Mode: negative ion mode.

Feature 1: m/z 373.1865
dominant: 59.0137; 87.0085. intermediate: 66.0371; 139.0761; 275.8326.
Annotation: Best ion formula, uncertain: C18H29O8-. Confidence 0.76. RT 15.3 min. CE 30.
Peaks: 59.0137 = C2H3O2- | 87.0085 = C3H3O3- | 139.0761 = C8H11O2-

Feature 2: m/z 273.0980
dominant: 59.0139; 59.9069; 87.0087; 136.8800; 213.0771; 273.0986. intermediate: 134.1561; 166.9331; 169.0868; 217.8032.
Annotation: The ion is C12H17O7-. Confidence 0.99. RT 15.3 min. CE 30.
Peaks: 59.0139 = C2H3O2- | 87.0087 = C3H3O3- | 169.0868 = C9H13O3- | 213.0771 = C10H13O5- | 273.0986 = C12H17O7- precursor

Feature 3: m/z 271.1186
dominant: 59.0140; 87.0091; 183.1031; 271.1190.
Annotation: The ion is C13H19O6-. Confidence 0.99. RT 15.3 min. CE 30.
Peaks: 59.0140 = C2H3O2- | 87.0091 = C3H3O3- | 183.1031 = C10H15O3- | 271.1190 = C13H19O6- precursor

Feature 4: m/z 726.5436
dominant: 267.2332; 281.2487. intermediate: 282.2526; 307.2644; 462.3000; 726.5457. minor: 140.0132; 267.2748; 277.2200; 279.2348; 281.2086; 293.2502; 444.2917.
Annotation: [M-H]- of PE O-36:3, C41H78NO7P. Confidence 0.93. RT 15.3 min. CE 30.
Peaks: 267.2332 = C17H31O2- | 281.2487 = C18H33O2- | 307.2644 = C20H35O2- | 462.3000 = C23H45NO6P- | 726.5457 = C41H77NO7P- precursor

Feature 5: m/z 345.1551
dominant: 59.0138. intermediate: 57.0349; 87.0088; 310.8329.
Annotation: The ion is C16H25O8-. Confidence 0.98. RT 15.3 min. CE 30.
Peaks: 57.0349 = C3H5O- | 59.0138 = C2H3O2- | 87.0088 = C3H3O3-

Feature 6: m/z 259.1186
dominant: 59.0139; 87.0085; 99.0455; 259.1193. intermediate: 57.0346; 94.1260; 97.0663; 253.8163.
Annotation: The ion is C12H19O6-. Confidence 1.00. RT 15.3 min. CE 30.
Peaks: 57.0346 = C3H5O- | 59.0139 = C2H3O2- | 87.0085 = C3H3O3- | 97.0663 = C6H9O- | 99.0455 = C5H7O2- | 259.1193 = C12H19O6- precursor

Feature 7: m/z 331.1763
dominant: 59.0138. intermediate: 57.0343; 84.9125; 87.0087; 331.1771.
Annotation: The ion is C16H27O7-. Confidence 0.90. RT 15.3 min. CE 30.
Peaks: 57.0343 = C3H5O- | 59.0138 = C2H3O2- | 87.0087 = C3H3O3- | 331.1771 = C16H27O7- precursor

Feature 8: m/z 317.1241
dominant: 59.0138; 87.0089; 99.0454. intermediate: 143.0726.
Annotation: The ion is C14H21O8-. Confidence 0.94. RT 15.3 min. CE 30.
Peaks: 59.0138 = C2H3O2- | 87.0089 = C3H3O3- | 99.0454 = C5H7O2-

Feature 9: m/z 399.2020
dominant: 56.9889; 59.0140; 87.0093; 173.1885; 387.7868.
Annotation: The ion is C20H31O8-. Confidence 0.93. RT 15.3 min. CE 30.
Peaks: 59.0140 = C2H3O2- | 87.0093 = C3H3O3-

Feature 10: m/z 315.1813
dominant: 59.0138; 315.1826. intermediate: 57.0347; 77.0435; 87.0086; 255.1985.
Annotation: The ion is C16H27O6-. Confidence 0.99. RT 15.3 min. CE 30.
Peaks: 57.0347 = C3H5O- | 59.0138 = C2H3O2- | 87.0086 = C3H3O3- | 315.1826 = C16H27O6- precursor

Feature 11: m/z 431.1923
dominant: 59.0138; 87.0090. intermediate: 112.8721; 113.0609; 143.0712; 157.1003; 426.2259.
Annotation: The ion is C20H31O10-. Confidence 0.95. RT 15.3 min. CE 30.
Peaks: 59.0138 = C2H3O2- | 87.0090 = C3H3O3- | 113.0609 = C6H9O2- | 143.0712 = C7H11O3-

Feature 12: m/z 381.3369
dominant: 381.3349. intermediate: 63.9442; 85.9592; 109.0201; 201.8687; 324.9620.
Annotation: No annotation. RT 15.3 min. CE 30.

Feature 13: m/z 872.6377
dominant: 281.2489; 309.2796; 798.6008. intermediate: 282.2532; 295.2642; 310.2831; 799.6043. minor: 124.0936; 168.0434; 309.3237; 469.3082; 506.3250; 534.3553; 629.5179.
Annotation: [M+CH3COO]- of PC 18:1_20:1, C46H88NO8P (rule-based lipid annotation). RT 15.4 min. CE 30.
Peaks: 281.2489 = C18H33O2- | 295.2642 = C19H35O2- | 309.2796 = C20H37O2- | 506.3250 = C25H49NO7P- | 534.3553 = C27H53NO7P- | 798.6008 = C45H85NO8P-

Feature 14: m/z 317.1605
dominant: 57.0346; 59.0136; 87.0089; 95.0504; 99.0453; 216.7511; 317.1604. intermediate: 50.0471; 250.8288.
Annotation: The ion is C15H25O7-. Confidence 0.92. RT 15.4 min. CE 30.
Peaks: 57.0346 = C3H5O- | 59.0136 = C2H3O2- | 87.0089 = C3H3O3- | 95.0504 = C6H7O- | 99.0453 = C5H7O2- | 317.1604 = C15H25O7- precursor

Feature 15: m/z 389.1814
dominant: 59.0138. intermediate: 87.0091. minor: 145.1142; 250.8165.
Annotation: The ion is C18H29O9-. Confidence 0.94. RT 15.4 min. CE 30.
Peaks: 59.0138 = C2H3O2- | 87.0091 = C3H3O3-

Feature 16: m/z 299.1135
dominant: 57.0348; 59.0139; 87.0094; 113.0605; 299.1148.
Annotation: The ion is C14H19O7-. Confidence 0.91. RT 15.4 min. CE 30.
Peaks: 57.0348 = C3H5O- | 59.0139 = C2H3O2- | 87.0094 = C3H3O3- | 113.0605 = C6H9O2- | 299.1148 = C14H19O7- precursor

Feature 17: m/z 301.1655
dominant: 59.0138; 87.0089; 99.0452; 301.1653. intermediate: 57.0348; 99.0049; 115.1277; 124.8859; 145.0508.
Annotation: The ion is C15H25O6-. Confidence 1.00. RT 15.4 min. CE 30.
Peaks: 57.0348 = C3H5O- | 59.0138 = C2H3O2- | 87.0089 = C3H3O3- | 99.0452 = C5H7O2- | 145.0508 = C6H9O4- | 301.1653 = C15H25O6- precursor

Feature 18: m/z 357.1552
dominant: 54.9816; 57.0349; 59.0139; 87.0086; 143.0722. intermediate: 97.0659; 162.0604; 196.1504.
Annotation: The ion is C17H25O8-. Confidence 0.96. RT 15.4 min. CE 30.
Peaks: 57.0349 = C3H5O- | 59.0139 = C2H3O2- | 87.0086 = C3H3O3- | 97.0659 = C6H9O- | 143.0722 = C7H11O3-

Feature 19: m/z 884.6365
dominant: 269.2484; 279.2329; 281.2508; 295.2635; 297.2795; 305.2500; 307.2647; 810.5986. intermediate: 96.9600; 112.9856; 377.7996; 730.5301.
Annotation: phosphatidylcholine; PC 39:3; C47H88NO8P; [M+CH3COO]-. Sum composition; the individual chains are not resolved. RT 15.4 min. CE 30.
Peaks: 269.2484 = C17H33O2- | 279.2329 = C18H31O2- | 295.2635 = C19H35O2- | 297.2795 = C19H37O2- | 307.2647 = C20H35O2-

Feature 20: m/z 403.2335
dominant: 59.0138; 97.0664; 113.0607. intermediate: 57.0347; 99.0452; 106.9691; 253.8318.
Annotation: The ion is C20H35O8-. Confidence 0.98. RT 15.4 min. CE 30.
Peaks: 57.0347 = C3H5O- | 59.0138 = C2H3O2- | 97.0664 = C6H9O- | 99.0452 = C5H7O2- | 113.0607 = C6H9O2-

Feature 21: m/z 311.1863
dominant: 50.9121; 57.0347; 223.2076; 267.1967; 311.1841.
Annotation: The ion is C17H27O5-. Confidence 0.93. RT 15.4 min. CE 30.
Peaks: 57.0347 = C3H5O- | 223.2076 = C15H27O- | 267.1967 = C16H27O3- | 311.1841 = C17H27O5- precursor

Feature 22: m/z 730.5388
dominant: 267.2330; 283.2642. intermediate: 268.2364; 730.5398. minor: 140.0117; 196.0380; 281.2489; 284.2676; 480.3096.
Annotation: Fragments are those of a phosphatidylethanolamine. Mass fits PE 17:1_18:0, C40H78NO8P, as [M-H]-. RT 15.4 min. CE 30.
Peaks: 267.2330 = C17H31O2- | 283.2642 = C18H35O2- | 480.3096 = C23H47NO7P- | 730.5398 = C40H77NO8P- precursor

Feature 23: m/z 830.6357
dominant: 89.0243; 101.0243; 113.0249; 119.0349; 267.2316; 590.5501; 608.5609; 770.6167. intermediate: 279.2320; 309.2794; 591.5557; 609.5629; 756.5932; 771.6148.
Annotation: C46H88NO11-; most likely C44H85NO9 as [M+CH3COO]-. No structure assigned. Confidence 0.97. RT 15.4 min. CE 30.
Peaks: 89.0243 = C3H5O3- | 101.0243 = C4H5O3- | 113.0249 = C5H5O3- | 119.0349 = C4H7O4- | 279.2320 = C18H31O2- | 309.2794 = C20H37O2- | 590.5501 = C38H72NO3- | 608.5609 = C38H74NO4- | 770.6167 = C44H84NO9-

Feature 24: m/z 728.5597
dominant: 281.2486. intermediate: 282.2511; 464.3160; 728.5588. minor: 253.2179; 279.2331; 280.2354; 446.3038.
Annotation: C41H79NO7P-; most likely C41H80NO7P as [M-H]-. No structure assigned. Class: Glycerophospholipids. Confidence 0.99. RT 15.4 min. CE 30.
Peaks: 279.2331 = C18H31O2- | 281.2486 = C18H33O2- | 464.3160 = C23H47NO6P- | 728.5588 = C41H79NO7P- precursor

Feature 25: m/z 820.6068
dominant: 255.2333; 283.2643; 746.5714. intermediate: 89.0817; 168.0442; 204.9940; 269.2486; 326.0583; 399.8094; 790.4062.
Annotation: Level 3: PC 16:0_18:0 | C42H84NO8P | [M+CH3COO]-. RT 15.4 min. CE 30.
Peaks: 255.2333 = C16H31O2- | 269.2486 = C17H33O2- | 283.2643 = C18H35O2- | 746.5714 = C41H81NO8P-

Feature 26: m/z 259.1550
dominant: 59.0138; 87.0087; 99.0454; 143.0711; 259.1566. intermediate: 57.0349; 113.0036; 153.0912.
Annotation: The ion is C13H23O5-. Confidence 0.99. RT 15.4 min. CE 30.
Peaks: 57.0349 = C3H5O- | 59.0138 = C2H3O2- | 87.0087 = C3H3O3- | 99.0454 = C5H7O2- | 143.0711 = C7H11O3- | 153.0912 = C9H13O2- | 259.1566 = C13H23O5- precursor

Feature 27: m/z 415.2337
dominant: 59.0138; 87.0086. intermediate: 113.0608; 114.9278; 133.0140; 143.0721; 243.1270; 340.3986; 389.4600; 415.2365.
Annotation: The ion is C21H35O8-. Confidence 0.98. RT 15.4 min. CE 30.
Peaks: 59.0138 = C2H3O2- | 87.0086 = C3H3O3- | 113.0608 = C6H9O2- | 133.0140 = C4H5O5- | 143.0721 = C7H11O3- | 415.2365 = C21H35O8- precursor

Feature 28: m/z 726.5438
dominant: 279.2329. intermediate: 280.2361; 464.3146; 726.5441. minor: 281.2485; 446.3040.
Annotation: C41H77NO7P-; most likely C41H78NO7P as [M-H]-. No structure assigned. Class: Glycerophospholipids. Confidence 1.00. RT 15.4 min. CE 30.
Peaks: 279.2329 = C18H31O2- | 464.3146 = C23H47NO6P- | 726.5441 = C41H77NO7P- precursor

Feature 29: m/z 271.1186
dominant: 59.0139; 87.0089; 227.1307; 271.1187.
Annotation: The ion is C13H19O6-. Confidence 0.99. RT 15.4 min. CE 30.
Peaks: 59.0139 = C2H3O2- | 87.0089 = C3H3O3- | 271.1187 = C13H19O6- precursor

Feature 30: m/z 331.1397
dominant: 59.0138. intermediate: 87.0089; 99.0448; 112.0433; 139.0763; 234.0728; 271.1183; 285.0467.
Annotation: The ion is C15H23O8-. Confidence 0.99. RT 15.4 min. CE 30.
Peaks: 59.0138 = C2H3O2- | 87.0089 = C3H3O3- | 99.0448 = C5H7O2- | 139.0763 = C8H11O2- | 271.1183 = C13H19O6-

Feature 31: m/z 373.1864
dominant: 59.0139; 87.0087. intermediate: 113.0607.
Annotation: The ion is C18H29O8-. Confidence 0.98. RT 15.4 min. CE 30.
Peaks: 59.0139 = C2H3O2- | 87.0087 = C3H3O3- | 113.0607 = C6H9O2-

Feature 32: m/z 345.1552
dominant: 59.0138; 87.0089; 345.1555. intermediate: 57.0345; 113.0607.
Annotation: The ion is C16H25O8-. Confidence 0.97. RT 15.4 min. CE 30.
Peaks: 57.0345 = C3H5O- | 59.0138 = C2H3O2- | 87.0089 = C3H3O3- | 113.0607 = C6H9O2- | 345.1555 = C16H25O8- precursor

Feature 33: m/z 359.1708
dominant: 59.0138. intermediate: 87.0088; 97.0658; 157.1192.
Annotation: The ion is C17H27O8-. Confidence 0.97. RT 15.4 min. CE 30.
Peaks: 59.0138 = C2H3O2- | 87.0088 = C3H3O3- | 97.0658 = C6H9O-

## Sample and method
Organism: Caenorhabditis elegans
Mass spectrometer: Thermo Orbitrap ID-X Tribrid
Sample metadata: genotype: osm-8(dr170) ptr-23(dr180) double mutant; material: whole worms (day 1 adults); medium: NGM plates with OP50, 51 mM NaCl; time: day 1 adult; method: negative mode lipidomics, C18; chromatography: Reversed phase; Thermo Accucore Vanquish C18+ UHPLC (100 x 2.1mm, 1.5um)
Data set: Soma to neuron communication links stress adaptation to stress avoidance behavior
